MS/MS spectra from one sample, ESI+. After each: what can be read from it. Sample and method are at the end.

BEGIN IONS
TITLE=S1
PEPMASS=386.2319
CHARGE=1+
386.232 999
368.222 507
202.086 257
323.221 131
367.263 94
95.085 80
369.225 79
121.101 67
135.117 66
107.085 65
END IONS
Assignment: Composition C23H32NO4+; not identified further. Confidence 0.98. Retention time: 5.0 min.
Fragment ions: 386.232 precursor; 368.222 C23H30NO3+ loss of H2O; 202.086 C12H12NO2+ loss of C11H20O2; 135.117 C10H15+; 107.085 C8H11+; 95.085 C7H11+

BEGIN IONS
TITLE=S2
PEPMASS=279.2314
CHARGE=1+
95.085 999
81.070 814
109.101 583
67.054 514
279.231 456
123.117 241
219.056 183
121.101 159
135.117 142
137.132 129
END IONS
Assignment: Composition C18H31O2+; not identified further. Class: Fatty Acyls. Confidence 1.00. Retention time: 5.1 min.
Fragment ions: 279.231 precursor; 137.132 C10H17+ loss of C8H14O2; 135.117 C10H15+ loss of C8H16O2; 123.117 C9H15+ loss of C9H16O2; 109.101 C8H13+ loss of C10H18O2; 95.085 C7H11+ loss of C11H20O2; 81.070 C6H9+ loss of C12H22O2; 67.054 C5H7+

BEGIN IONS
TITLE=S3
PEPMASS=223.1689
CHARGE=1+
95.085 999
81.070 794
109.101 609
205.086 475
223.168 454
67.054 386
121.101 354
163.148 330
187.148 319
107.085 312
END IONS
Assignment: Composition C14H23O2+; not identified further. Confidence 1.00. Retention time: 5.0 min.
Fragment ions: 223.168 precursor; 187.148 C14H19+ loss of 2 H2O; 163.148 C12H19+ loss of C2H4O2; 109.101 C8H13+ loss of C6H10O2; 107.085 C8H11+ loss of C6H12O2; 95.085 C7H11+ loss of C7H12O2; 81.070 C6H9+ loss of C8H14O2; 67.054 C5H7+ loss of C9H16O2

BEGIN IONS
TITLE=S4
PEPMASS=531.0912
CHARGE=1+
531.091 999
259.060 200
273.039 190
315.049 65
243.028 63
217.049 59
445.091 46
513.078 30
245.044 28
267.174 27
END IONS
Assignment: Likely formula C28H18O11 ([M+H]+, ion C28H19O11+). Confidence 0.93. Retention time: 5.1 min.
Structure candidates for C28H18O11 [M+H]+, most likely first: dialtenuisol, COc1cc(O)c2c(=O)oc3c(-c4c(O)cc5c(c4O)c(=O)oc4cc(O)cc(C)c45)c(O)c(O)cc3c2c1: 22%; Ustilaginoidin B, Cc1cc(=O)c2c(O)c3c(O)cc(O)c(-c4c(O)cc(O)c5c(O)c6c(=O)cc(CO)oc6cc45)c3cc2o1: 6%; other: 72%
Fragment ions: 531.091 precursor; 445.091 C25H17O8+ loss of C3H2O3; 315.049 C16H11O7+; 273.039 C14H9O6+; 259.060 C14H11O5+; 245.044 C13H9O5+; 243.028 C13H7O5+; 217.049 C12H9O4+

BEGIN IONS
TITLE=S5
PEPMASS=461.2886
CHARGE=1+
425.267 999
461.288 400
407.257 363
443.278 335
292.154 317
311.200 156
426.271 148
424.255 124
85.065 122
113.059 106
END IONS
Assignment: Composition C27H41O6+; not identified further. Class: Steroids and steroid derivatives. Confidence 0.98. Retention time: 5.1 min.
Fragment ions: 461.288 precursor; 443.278 C27H39O5+ loss of H2O; 425.267 C27H37O4+ loss of 2 H2O; 407.257 C27H35O3+ loss of 3 H2O; 311.200 C21H27O2+ loss of C6H14O4; 113.059 C6H9O2+; 85.065 C5H9O+

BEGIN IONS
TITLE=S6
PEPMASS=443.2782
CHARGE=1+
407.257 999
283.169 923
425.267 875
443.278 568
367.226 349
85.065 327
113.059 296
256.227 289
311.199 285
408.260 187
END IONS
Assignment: Composition C27H39O5+; not identified further. Confidence 1.00. Retention time: 4.9 min.
Fragment ions: 443.278 precursor; 425.267 C27H37O4+ loss of H2O; 407.257 C27H35O3+ loss of 2 H2O; 367.226 C24H31O3+ loss of C3H8O2; 311.199 C21H27O2+ loss of C6H12O3; 283.169 C19H23O2+ loss of C8H16O3; 113.059 C6H9O2+; 85.065 C5H9O+

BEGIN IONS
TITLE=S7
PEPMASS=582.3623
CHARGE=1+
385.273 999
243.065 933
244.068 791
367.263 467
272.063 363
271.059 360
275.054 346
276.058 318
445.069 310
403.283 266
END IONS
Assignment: Likely formula C31H48O9 ([M+NH4]+, ion C31H52NO9+). Confidence 0.91. Retention time: 4.9 min.
Fragment ions: 403.283 C25H39O4+ loss of C6H13NO5; 385.273 C25H37O3+ loss of C6H15NO6; 275.054 C14H11O6+; 271.059 C15H11O5+; 243.065 C14H11O4+

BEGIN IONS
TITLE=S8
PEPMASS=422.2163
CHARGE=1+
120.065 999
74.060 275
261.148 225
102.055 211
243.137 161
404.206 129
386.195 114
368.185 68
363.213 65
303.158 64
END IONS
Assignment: Likely formula C22H31NO7 ([M+H]+, ion C22H32NO7+). Class: Carboxylic acids and derivatives. Confidence 0.89. Retention time: 5.0 min.
Fragment ions: 404.206 C22H30NO6+ loss of H2O; 386.195 C22H28NO5+ loss of 2 H2O; 368.185 C22H26NO4+ loss of 3 H2O; 303.158 C18H23O4+ loss of C4H9NO3; 261.148 C16H21O3+ loss of C6H11NO4; 243.137 C16H19O2+ loss of C6H13NO5; 120.065 C4H10NO3+; 102.055 C4H8NO2+; 74.060 C3H8NO+

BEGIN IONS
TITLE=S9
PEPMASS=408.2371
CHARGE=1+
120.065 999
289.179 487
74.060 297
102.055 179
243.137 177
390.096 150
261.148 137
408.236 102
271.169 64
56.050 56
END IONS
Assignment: Likely formula C22H33NO6 ([M+H]+, ion C22H34NO6+). Confidence 0.94. Retention time: 5.1 min.
Fragment ions: 408.236 precursor; 289.179 C18H25O3+ loss of C4H9NO3; 271.169 C18H23O2+ loss of C4H11NO4; 261.148 C16H21O3+ loss of C6H13NO3; 243.137 C16H19O2+ loss of C6H15NO4; 120.065 C4H10NO3+; 102.055 C4H8NO2+; 74.060 C3H8NO+; 56.050 C3H6N+

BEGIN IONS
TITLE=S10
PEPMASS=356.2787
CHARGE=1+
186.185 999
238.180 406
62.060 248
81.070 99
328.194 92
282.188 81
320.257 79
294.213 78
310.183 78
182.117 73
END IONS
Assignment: Likely formula C20H37NO4 ([M+H]+, ion C20H38NO4+). Confidence 0.88. Retention time: 5.0 min.
Fragment ions: 320.257 C20H34NO2+ loss of 2 H2O; 238.180 C14H24NO2+ loss of C6H14O2; 186.185 C11H24NO+ loss of C9H14O3; 182.117 C10H16NO2+ loss of C10H22O2; 81.070 C6H9+; 62.060 C2H8NO+

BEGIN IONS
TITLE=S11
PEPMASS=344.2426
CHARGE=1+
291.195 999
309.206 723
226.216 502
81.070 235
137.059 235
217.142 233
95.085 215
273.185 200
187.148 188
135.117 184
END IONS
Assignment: Composition C18H34NO5+; not identified further. Confidence 0.99. Retention time: 5.1 min.
Fragment ions: 309.206 C18H29O4+ loss of H2O + NH3; 291.195 C18H27O3+ loss of 2 H2O + NH3; 273.185 C18H25O2+ loss of H9NO3; 226.216 C14H28NO+ loss of C4H6O4; 217.142 C11H21O4+ loss of C7H13NO; 187.148 C14H19+ loss of C4H15NO5; 137.059 C8H9O2+; 135.117 C10H15+; 95.085 C7H11+; 81.070 C6H9+

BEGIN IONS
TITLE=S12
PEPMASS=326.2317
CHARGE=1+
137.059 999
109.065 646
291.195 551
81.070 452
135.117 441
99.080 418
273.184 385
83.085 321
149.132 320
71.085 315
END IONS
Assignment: Composition C18H32NO4+; not identified further. Confidence 1.00. Retention time: 5.2 min.
Fragment ions: 291.195 C18H27O3+ loss of H2O + NH3; 273.184 C18H25O2+ loss of 2 H2O + NH3; 149.132 C11H17+ loss of C7H15NO4; 137.059 C8H9O2+ loss of C10H23NO2; 135.117 C10H15+ loss of C8H17NO4; 109.065 C7H9O+; 99.080 C6H11O+; 83.085 C6H11+; 81.070 C6H9+; 71.085 C5H11+

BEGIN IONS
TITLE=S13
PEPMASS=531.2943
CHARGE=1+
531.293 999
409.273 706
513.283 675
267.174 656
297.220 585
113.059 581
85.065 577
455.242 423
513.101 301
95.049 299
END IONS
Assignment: Composition C30H43O8+; not identified further. Confidence 0.98. Retention time: 5.1 min.
Fragment ions: 531.293 precursor; 513.283 C30H41O7+ loss of H2O; 455.242 C27H35O6+ loss of C3H8O2; 409.273 C27H37O3+ loss of C3H6O5; 297.220 C21H29O+; 267.174 C19H23O+; 113.059 C6H9O2+; 95.049 C6H7O+; 85.065 C5H9O+

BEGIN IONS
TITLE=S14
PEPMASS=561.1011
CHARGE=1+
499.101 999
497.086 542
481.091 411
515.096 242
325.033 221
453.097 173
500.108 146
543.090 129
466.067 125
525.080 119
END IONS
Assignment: Likely formula C29H20O12 ([M+H]+, ion C29H21O12+). Confidence 0.94. Retention time: 5.1 min.
Structure candidates for C29H20O12 [M+H]+, most likely first: Verrulactone E, COc1cc(O)c2c(c1)C1=CC(=O)C3(O)c4c(OC)cc(O)c5c(=O)oc6cc(O)c(O)c(c6c45)C3C1(C)OC2=O: 8%; Alternarlactone B, COc1cc(O)c2c(c1)C1=CC(=O)C3(O)Oc4c(O)cc5oc(=O)c6c(O)cc(OC)cc6c5c4C3C1(C)OC2=O: 3%; other: 89%
Fragment ions: 543.090 C29H19O11+ loss of H2O; 525.080 C29H17O10+ loss of 2 H2O; 515.096 C28H19O10+ loss of CH2O2; 500.108 C28H20O9+•; 499.101 C28H19O9+ loss of CH2O3; 497.086 C28H17O9+ loss of CH2O2 + H2O; 481.091 C28H17O8+ loss of CH4O4; 466.067 C27H14O8+•; 453.097 C27H17O7+ loss of C2H4O5; 325.033 C17H9O7+

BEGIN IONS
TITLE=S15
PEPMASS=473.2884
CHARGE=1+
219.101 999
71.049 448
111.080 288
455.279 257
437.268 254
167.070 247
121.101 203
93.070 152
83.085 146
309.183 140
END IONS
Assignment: Composition C28H41O6+; not identified further. Confidence 0.99. Retention time: 5.2 min.
Fragment ions: 455.279 C28H39O5+ loss of H2O; 437.268 C28H37O4+ loss of 2 H2O; 219.101 C13H15O3+; 167.070 C9H11O3+; 111.080 C7H11O+; 93.070 C7H9+; 83.085 C6H11+; 71.049 C4H7O+

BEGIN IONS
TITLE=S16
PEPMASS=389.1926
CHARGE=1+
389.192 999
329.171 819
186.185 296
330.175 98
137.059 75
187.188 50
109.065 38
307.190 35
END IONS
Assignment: Likely formula C20H30O6 ([M+Na]+, ion C20H30NaO6+). Confidence 0.95. Retention time: 4.9 min.
Structure candidates for C20H30O6 [M+Na]+, most likely first: CC=CC(CC1C(=O)C=CC1(O)CCCCCCCC(=O)O)OC(C)=O: 18%; CCC1=C(COC(C)=O)C(=O)C(C)(C=C(C)C(OC(C)=O)C(C)CC)O1: 10%; other: 72%
Fragment ions: 389.192 precursor; 329.171 C18H26NaO4+ loss of C2H4O2; 307.190 C18H27O4+ loss of C2H3NaO2; 137.059 C8H9O2+; 109.065 C7H9O+

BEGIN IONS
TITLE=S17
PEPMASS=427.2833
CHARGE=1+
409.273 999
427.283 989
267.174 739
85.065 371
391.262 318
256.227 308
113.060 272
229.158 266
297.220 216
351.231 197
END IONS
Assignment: Composition C27H39O4+; not identified further. Class: Steroids and steroid derivatives. Confidence 0.99. Retention time: 5.2 min.
Fragment ions: 427.283 precursor; 409.273 C27H37O3+ loss of H2O; 391.262 C27H35O2+ loss of 2 H2O; 351.231 C24H31O2+ loss of C3H8O2; 297.220 C21H29O+ loss of C6H10O3; 267.174 C19H23O+ loss of C8H16O3; 229.158 C16H21O+ loss of C11H18O3; 113.060 C6H9O2+; 85.065 C5H9O+

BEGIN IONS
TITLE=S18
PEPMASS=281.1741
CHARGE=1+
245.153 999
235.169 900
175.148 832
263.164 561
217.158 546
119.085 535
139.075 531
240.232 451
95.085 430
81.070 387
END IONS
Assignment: Likely formula C16H24O4 ([M+H]+, ion C16H25O4+). Confidence 0.96. Retention time: 5.1 min.
Structure candidates for C16H24O4 [M+H]+, most likely first: CC1CCCC=CC2CC(O)CC2C(O)C=CC(=O)O1: 24%; CC12CCC3C(C)(C(=O)O)CCCC3(C)C1CC(=O)O2: 3%; other: 73%
Fragment ions: 263.164 C16H23O3+ loss of H2O; 245.153 C16H21O2+ loss of 2 H2O; 235.169 C15H23O2+ loss of CH2O2; 217.158 C15H21O+ loss of CH2O2 + H2O; 175.148 C13H19+ loss of C3H6O4; 139.075 C8H11O2+ loss of C8H14O2; 119.085 C9H11+ loss of C7H14O4; 95.085 C7H11+ loss of C9H14O4; 81.070 C6H9+

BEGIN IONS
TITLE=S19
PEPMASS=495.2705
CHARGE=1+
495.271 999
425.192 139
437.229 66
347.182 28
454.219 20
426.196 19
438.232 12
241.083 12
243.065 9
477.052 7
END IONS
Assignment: Likely formula C28H40O6 ([M+Na]+, ion C28H40NaO6+). Confidence 0.92. Retention time: 5.2 min.
Fragment ions: 495.271 precursor; 437.229 C25H34NaO5+ loss of C3H6O; 425.192 C23H30NaO6+ loss of C5H10; 347.182 C18H28NaO5+ loss of C10H12O; 243.065 C14H11O4+; 241.083 C13H14NaO3+

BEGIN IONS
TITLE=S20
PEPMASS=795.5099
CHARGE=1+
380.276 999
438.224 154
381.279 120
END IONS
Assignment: No annotation. Retention time: 5.1 min.

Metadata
Source: Alternaria
Acquired on: Q Exactive
This injection: method: C18 reverse phase, positive ESI, Q Exactive; extract: ethyl acetate; material: fungal culture extract; time: 3 weeks
Title: Chemical and Genetic Fungal Diversity
Tags: LCMS, ALTERNARIA
MassIVE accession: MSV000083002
